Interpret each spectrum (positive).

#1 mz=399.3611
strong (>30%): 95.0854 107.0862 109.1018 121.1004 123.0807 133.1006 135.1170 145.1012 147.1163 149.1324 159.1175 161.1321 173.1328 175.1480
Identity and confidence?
C28H47O+; most likely C28H46O as [M+H]+. No structure assigned. Likely class: Steroids and steroid derivatives. Eluted at 604 s.
Ranked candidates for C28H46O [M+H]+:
- C=C1C(=CC=C2CCCC3(C)C2CCC3C(C)CCCC(C)C)CC(O)CC1C (20%)
- C=C1CCC(C)(O)CC1=CC=C1CCCC2(C)C1CCC2C(C)CCCC(C)C (11%)
- C=C1C(=CC=C2CCCC3(C)C2CCC3C(C)CCCC(C)C)CC(C)CC1O (9%)
- 6-methylprevitamin D, CC(=CC1=CCCC2(C)C1CCC2C(C)CCCC(C)C)C1=C(C)CCC(O)C1 (8%)
- 19-methyl-9,10-seco-5,7,10(19)-cholestatrien-3-ol, CC=C1CCC(O)CC1=CC=C1CCCC2(C)C1CCC2C(C)CCCC(C)C (6%)
- none of these (46%)
Assigned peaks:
- 95.0854 = C7H11+
- 107.0862 = C8H11+
- 109.1018 = C8H13+
- 121.1004 = C9H13+
- 133.1006 = C10H13+
- 135.1170 = C10H15+
- 145.1012 = C11H13+
- 147.1163 = C11H15+
- 149.1324 = C11H17+
- 159.1175 = C12H15+
- 161.1321 = C12H17+
- 173.1328 = C13H17+
- 175.1480 = C13H19+

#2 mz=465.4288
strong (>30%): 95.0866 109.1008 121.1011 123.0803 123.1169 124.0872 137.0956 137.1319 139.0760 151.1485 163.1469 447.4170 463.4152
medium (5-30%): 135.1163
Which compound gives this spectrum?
Best ion formula, uncertain: C30H57O3+. Eluted at 592 s.
Assigned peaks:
- 95.0866 = C7H11+
- 109.1008 = C8H13+
- 121.1011 = C9H13+
- 123.1169 = C9H15+
- 135.1163 = C10H15+
- 137.0956 = C9H13O+
- 137.1319 = C10H17+
- 139.0760 = C8H11O2+
- 151.1485 = C11H19+
- 447.4170 = C30H55O2+ loss of H2O

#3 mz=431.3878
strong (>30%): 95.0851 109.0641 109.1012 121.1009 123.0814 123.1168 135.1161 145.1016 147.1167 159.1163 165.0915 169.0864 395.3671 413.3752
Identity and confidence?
Best ion formula, uncertain: C29H51O2+. Eluted at 597 s.
Assigned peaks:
- 95.0851 = C7H11+
- 109.0641 = C7H9O+
- 109.1012 = C8H13+
- 121.1009 = C9H13+
- 123.1168 = C9H15+
- 135.1161 = C10H15+
- 145.1016 = C11H13+
- 147.1167 = C11H15+
- 159.1163 = C12H15+
- 165.0915 = C10H13O2+
- 395.3671 = C29H47+ loss of 2 H2O
- 413.3752 = C29H49O+ loss of H2O

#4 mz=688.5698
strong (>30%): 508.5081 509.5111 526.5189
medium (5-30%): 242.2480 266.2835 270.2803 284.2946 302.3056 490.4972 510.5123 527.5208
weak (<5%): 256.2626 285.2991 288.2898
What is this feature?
C39H78NO8+; most likely C39H77NO8 as [M+H]+. No structure assigned. Likely class: Sphingolipids. Eluted at 604 s.
Assigned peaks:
- 242.2480 = C15H32NO+
- 266.2835 = C18H36N+
- 270.2803 = C17H36NO+
- 284.2946 = C18H38NO+
- 288.2898 = C17H38NO2+
- 302.3056 = C18H40NO2+
- 490.4972 = C33H64NO+
- 508.5081 = C33H66NO2+
- 526.5189 = C33H68NO3+

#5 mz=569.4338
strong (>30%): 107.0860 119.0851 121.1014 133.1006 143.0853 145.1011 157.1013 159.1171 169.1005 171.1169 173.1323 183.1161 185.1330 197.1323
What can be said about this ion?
[M+H]+ of Zeaxanthin (C40H56O2); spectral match. CC(C=CC=C(C)C=CC1=C(C)CC(O)CC1(C)C)=CC=CC=C(C)C=CC=C(C)C=CC1=C(C)CC(O)CC1(C)C. Belongs to Prenol lipids. Eluted at 603 s.
Assigned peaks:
- 107.0860 = C8H11+
- 119.0851 = C9H11+
- 121.1014 = C9H13+
- 133.1006 = C10H13+
- 143.0853 = C11H11+
- 145.1011 = C11H13+
- 157.1013 = C12H13+
- 159.1171 = C12H15+
- 169.1005 = C13H13+
- 171.1169 = C13H15+
- 173.1323 = C13H17+
- 183.1161 = C14H15+
- 185.1330 = C14H17+
- 197.1323 = C15H17+

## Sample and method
Organism listed for the study: Homo sapiens
Instrument: maXis
Preparation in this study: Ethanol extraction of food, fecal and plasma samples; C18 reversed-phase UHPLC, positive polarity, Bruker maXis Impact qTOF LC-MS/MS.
Sample: method: C18 RP-UHPLC, positive polarity, Bruker maXis Impact; extract: ethanol
Title: CIAO C18-LC-MS/MS Positive Polarity
Tags: fecal, plasma, food
